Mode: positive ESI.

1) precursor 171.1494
55.0549 : 67 <C4H7+> / 57.0454 : 58 <C2H5N2+> / 57.0705 : 35 / 72.0450 : 795 <C3H6NO+ (loss of C6H13N)> / 83.0862 : 260 <C6H11+ (loss of C3H8N2O)> / 89.0715 : 999 <C3H9N2O+ (loss of C6H10)> / 92.0500 : 115 <C6H6N+ (loss of C3H13NO)> / 93.0578 : 88 / 100.1127 : 75 <C6H14N+ (loss of C3H5NO)> / 114.1281 : 53 <C7H16N+ (loss of C2H3NO)> / 128.9510 : 186 / 146.9616 : 132 / 171.1493 : 838 <precursor>
-> Ion C9H19N2O+, likely [M+H]+ of C9H18N2O; structure open. Observed at 614 s.
Chance of each structure for C9H18N2O [M+H]+: 3-Cyclohexyl-1,1-dimethylurea, CN(C)C(=O)NC1CCCCC1 (0.28) | something else (0.72)

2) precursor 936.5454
84.0813 : 46 <C5H10N+> / 104.0573 : 42 / 152.0679 : 55 <C6H11NNaO2+> / 205.1202 : 86 <C11H18NaO2+> / 209.0421 : 352 <C8H10NaO5+> / 245.1140 : 35 / 259.1323 : 36 / 285.1825 : 110 <C17H26NaO2+> / 311.1985 : 83 <C19H28NaO2+> / 320.1104 : 172 <C14H19NNaO6+> / 345.2037 : 313 <C19H30NaO4+> / 346.2080 : 52 / 381.2401 : 183 <C23H34NaO3+> / 382.2443 : 40 / 409.2351 : 599 <C24H34NaO4+> / 410.2373 : 107 / 413.2647 : 50 / 427.2453 : 120 <C24H36NaO5+> / 429.2607 : 39 <C24H38NaO5+> / 441.2608 : 149 <C25H38NaO5+> / 453.2247 : 199 <C25H34NaO6+> / 454.2291 : 46 / 457.2542 : 71 <C34H33O+> / 459.2715 : 58 <C25H40NaO6+> / 471.2363 : 36 <C25H36NaO7+> / 582.3017 : 103 <C28H47NaO11+•> / 607.3971 : 173 <C36H56NaO6+> / 608.4009 : 61 / 614.3286 : 114 <C29H51NaO12+•> / 642.3267 : 35 / 703.4576 : 39 <C44H63O7+> / 731.4497 : 65 <C43H64NaO8+> / 763.4767 : 64 <C44H68NaO9+> / 775.4363 : 36 / 904.5212 : 97 <C50H75NNaO12+ (loss of CH4O)> / 936.5448 : 999 <precursor>
-> The ion is C51H79NNaO13+. Class: Peptidomimetics. Observed at 611 s.

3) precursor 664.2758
67.0549 : 131 <C5H7+> / 69.0706 : 95 <C5H9+> / 74.0971 : 87 <C4H12N+> / 79.0550 : 89 <C6H7+> / 81.0705 : 120 <C6H9+> / 91.0549 : 97 <C7H7+> / 93.0704 : 253 <C7H9+> / 95.0497 : 196 <C6H7O+> / 95.0860 : 815 <C7H11+> / 97.0653 : 115 <C6H9O+> / 105.0703 : 142 <C8H9+> / 107.0859 : 460 <C8H11+> / 109.0653 : 314 <C7H9O+> / 109.1015 : 175 <C8H13+> / 111.0810 : 238 <C7H11O+> / 119.0855 : 126 <C9H11+> / 121.0649 : 154 <C8H9O+> / 121.1015 : 163 <C9H13+> / 123.0807 : 724 <C8H11O+> / 125.0961 : 93 <C8H13O+> / 133.1012 : 96 <C10H13+> / 135.0806 : 263 <C9H11O+> / 137.0961 : 118 <C9H13O+> / 145.1014 : 194 <C11H13+> / 147.1167 : 112 <C11H15+> / 151.0755 : 999 <C9H11O2+> / 153.0907 : 104 <C9H13O2+> / 161.0960 : 185 <C11H13O+> / 163.1119 : 392 <C11H15O+> / 173.0962 : 97 <C12H13O+> / 179.1068 : 256 <C11H15O2+> / 191.1066 : 126 <C12H15O2+> / 272.0549 : 323 <C14H10NO5+> / 273.0626 : 346 <C14H11NO5+•> / 274.0714 : 110 <C14H12NO5+> / 647.3755 : 175
-> The ion is C36H42NO11+. Observed at 603 s.

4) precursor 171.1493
55.0550 : 86 <C4H7+> / 55.9350 : 89 / 57.0454 : 47 <C2H5N2+> / 57.0705 : 34 / 72.0451 : 830 <C3H6NO+ (loss of C6H13N)> / 83.0861 : 237 <C6H11+ (loss of C3H8N2O)> / 88.9690 : 62 / 89.0715 : 999 <C3H9N2O+ (loss of C6H10)> / 89.9404 : 36 / 90.0746 : 38 / 92.0500 : 128 <C6H6N+ (loss of C3H13NO)> / 93.0580 : 83 / 100.1126 : 66 <C6H14N+ (loss of C3H5NO)> / 105.9354 : 59 / 114.1280 : 43 <C7H16N+ (loss of C2H3NO)> / 123.9455 : 38 / 125.9610 : 38 / 128.9510 : 424 / 130.9669 : 42 / 145.0763 : 46 / 146.9615 : 298 / 148.9770 : 109 / 171.1493 : 899 <precursor>
-> Ion C9H19N2O+, likely [M+H]+ of C9H18N2O; structure open. Observed at 602 s.

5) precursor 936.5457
84.0815 : 42 <C5H10N+> / 90.9770 : 41 / 104.0579 : 46 / 152.0685 : 55 <C6H11NNaO2+> / 158.9641 : 29 / 205.1202 : 96 <C11H18NaO2+> / 209.0418 : 262 <C8H10NaO5+> / 245.1164 : 39 / 276.0856 : 54 <C12H15NNaO5+> / 285.1829 : 104 <C17H26NaO2+> / 311.1992 : 55 <C19H28NaO2+> / 320.1119 : 156 <C14H19NNaO6+> / 345.2036 : 225 <C19H30NaO4+> / 346.2077 : 38 / 381.2400 : 182 <C23H34NaO3+> / 409.2350 : 447 <C24H34NaO4+> / 410.2393 : 111 / 427.2453 : 107 <C24H36NaO5+> / 428.2459 : 28 / 441.2622 : 143 <C25H38NaO5+> / 453.2248 : 159 <C25H34NaO6+> / 454.2307 : 35 / 457.2579 : 59 / 459.2735 : 65 / 471.2381 : 48 <C27H35O7+> / 564.2936 : 67 <C31H43NNaO7+> / 582.3036 : 93 <C31H45NNaO8+> / 607.3984 : 112 / 614.3275 : 136 <C29H51NaO12+•> / 615.3351 : 60 <C29H52NaO12+> / 731.4501 : 61 <C43H64NaO8+> / 763.4778 : 37 / 775.4401 : 30 <C44H64NaO10+> / 904.5126 : 48 / 905.5288 : 31 / 936.5463 : 999 <precursor>
-> The ion is C51H79NNaO13+. Class: Peptidomimetics. Observed at 616 s.

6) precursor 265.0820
136.0394 : 506 <C7H6NO2+> / 137.0429 : 37 / 146.0239 : 44 / 154.0500 : 38 / 164.0344 : 88 <C8H6NO3+> / 191.0816 : 140 <C10H11N2O2+ (loss of C2H2O3)> / 237.0871 : 999 <C11H13N2O4+ (loss of CO)> / 238.0904 : 126 / 265.0819 : 104 <precursor>
-> The ion is C12H13N2O5+. Possibly formed in the source. Observed at 620 s.

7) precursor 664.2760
67.0549 : 108 <C5H7+> / 69.0704 : 98 <C5H9+> / 74.0970 : 101 <C4H12N+> / 79.0550 : 99 <C6H7+> / 81.0706 : 123 <C6H9+> / 93.0704 : 224 <C7H9+> / 95.0496 : 192 <C6H7O+> / 95.0860 : 747 <C7H11+> / 97.0655 : 139 <C6H9O+> / 105.0701 : 93 <C8H9+> / 107.0859 : 504 <C8H11+> / 109.0652 : 311 <C7H9O+> / 109.1018 : 183 <C8H13+> / 111.0809 : 236 <C7H11O+> / 119.0858 : 120 <C9H11+> / 121.0653 : 154 <C8H9O+> / 121.1014 : 152 <C9H13+> / 123.0808 : 733 <C8H11O+> / 125.0960 : 86 <C8H13O+> / 133.1013 : 87 <C10H13+> / 135.0805 : 243 <C9H11O+> / 137.0960 : 127 <C9H13O+> / 145.1012 : 146 <C11H13+> / 147.1170 : 104 <C11H15+> / 151.0755 : 999 <C9H11O2+> / 152.0786 : 81 / 153.0909 : 101 <C9H13O2+> / 161.0962 : 162 <C11H13O+> / 163.1119 : 360 <C11H15O+> / 173.0957 : 100 <C12H13O+> / 175.1118 : 92 <C12H15O+> / 179.1068 : 252 <C11H15O2+> / 191.1068 : 125 <C12H15O2+> / 272.0557 : 384 <C14H10NO5+> / 273.0624 : 290 / 274.0707 : 112 <C14H12NO5+>
-> The ion is C36H42NO11+. Observed at 592 s.

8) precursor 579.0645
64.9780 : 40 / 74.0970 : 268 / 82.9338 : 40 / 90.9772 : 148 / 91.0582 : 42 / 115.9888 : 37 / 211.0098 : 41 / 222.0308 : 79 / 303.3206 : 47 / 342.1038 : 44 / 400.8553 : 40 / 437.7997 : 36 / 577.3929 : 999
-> Not annotated. Observed at 594 s.

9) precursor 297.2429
55.0550 : 146 <C4H7+> / 57.0706 : 999 <C4H9+> / 58.0738 : 44 / 67.0549 : 350 <C5H7+> / 69.0705 : 218 <C5H9+> / 71.0497 : 47 <C4H7O+> / 71.0862 : 756 <C5H11+> / 74.0971 : 97 / 79.0547 : 136 <C6H7+> / 81.0705 : 405 <C6H9+> / 83.0497 : 97 <C5H7O+> / 83.0861 : 215 <C6H11+> / 85.1018 : 392 <C6H13+> / 93.0704 : 161 <C7H9+> / 95.0861 : 676 <C7H11+> / 96.0891 : 44 / 97.0651 : 57 <C6H9O+> / 97.1018 : 247 <C7H13+> / 107.0858 : 140 <C8H11+> / 109.1016 : 356 <C8H13+> / 111.0444 : 112 <C6H7O2+> / 111.1170 : 54 <C8H15+> / 121.1015 : 199 <C9H13+> / 123.1171 : 174 <C9H15+> / 135.1169 : 131 <C10H15+> / 136.0391 : 45 / 137.1330 : 66 <C10H17+> / 149.1325 : 38 / 159.9983 : 120 / 179.1802 : 37 / 197.1903 : 277 <C13H25O+> / 237.2215 : 562 <C16H29O+ (loss of C2H4O2)> / 238.2245 : 115 / 255.2311 : 47 / 279.2312 : 34 / 297.2422 : 631 <precursor>
-> The ion is C18H33O3+. Observed at 615 s.

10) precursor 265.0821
136.0394 : 530 <C7H6NO2+> / 137.0429 : 34 / 146.0238 : 41 / 154.0500 : 40 / 164.0344 : 95 <C8H6NO3+> / 191.0816 : 156 <C10H11N2O2+ (loss of C2H2O3)> / 237.0871 : 999 <C11H13N2O4+ (loss of CO)> / 238.0904 : 114 / 265.0819 : 103 <precursor>
-> The ion is C12H13N2O5+. Observed at 609 s.

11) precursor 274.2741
57.0706 : 79 <C4H9+> / 70.0657 : 69 / 71.0860 : 45 <C5H11+> / 73.0288 : 34 <C3H5O2+> / 81.0705 : 16 <C6H9+> / 82.0727 : 14 / 83.0860 : 19 <C6H11+> / 85.1015 : 13 <C6H13+> / 88.0763 : 173 / 90.9770 : 37 / 95.0857 : 18 <C7H11+> / 102.0915 : 32 / 106.0867 : 105 / 107.0857 : 18 <C8H11+> / 109.1010 : 18 <C8H13+> / 121.1012 : 23 <C9H13+> / 131.0854 : 16 / 145.1015 : 17 / 147.1167 : 15 / 159.1174 : 27 / 161.1329 : 13 / 173.0959 : 13 / 187.1100 : 15 / 193.1217 : 79 / 197.1577 : 14 / 256.2636 : 90 <C16H34NO+ (loss of H2O)> / 274.2740 : 999 <precursor>
-> The ion is C16H36NO2+. Observed at 595 s.

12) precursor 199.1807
55.9351 : 91 / 57.0706 : 64 <C4H9+> / 69.0704 : 53 <C5H9+> / 72.0449 : 64 <C3H6NO+> / 74.0971 : 999 <C4H12N+> / 75.1003 : 37 / 83.0862 : 90 <C6H11+> / 88.9687 : 37 / 100.0762 : 309 <C5H10NO+ (loss of C6H13N)> / 128.9511 : 255 / 135.9456 : 96 / 142.1595 : 82 <C9H20N+ (loss of C2H3NO)> / 146.9612 : 166 / 153.9566 : 75 / 158.9615 : 61 / 169.9776 : 32 / 176.9716 : 53 / 199.1810 : 265 <precursor>
-> Ion C11H23N2O+, likely [M+H]+ of C11H22N2O; structure open. Class: Organic carbonic acids and derivatives. Observed at 591 s.
Chance of each structure for C11H22N2O [M+H]+: 3-cyclohexyl-1,1-diethylurea, CCN(CC)C(=O)NC1CCCCC1 (0.45) | something else (0.55)

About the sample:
Mass spectrometer: Q Exactive HF
Preparation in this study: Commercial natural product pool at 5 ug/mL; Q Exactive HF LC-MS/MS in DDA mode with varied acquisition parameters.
Sample: material: commercial natural products pool; method: DDA, isolation window setting 4; dose: 5 ug/mL
Project: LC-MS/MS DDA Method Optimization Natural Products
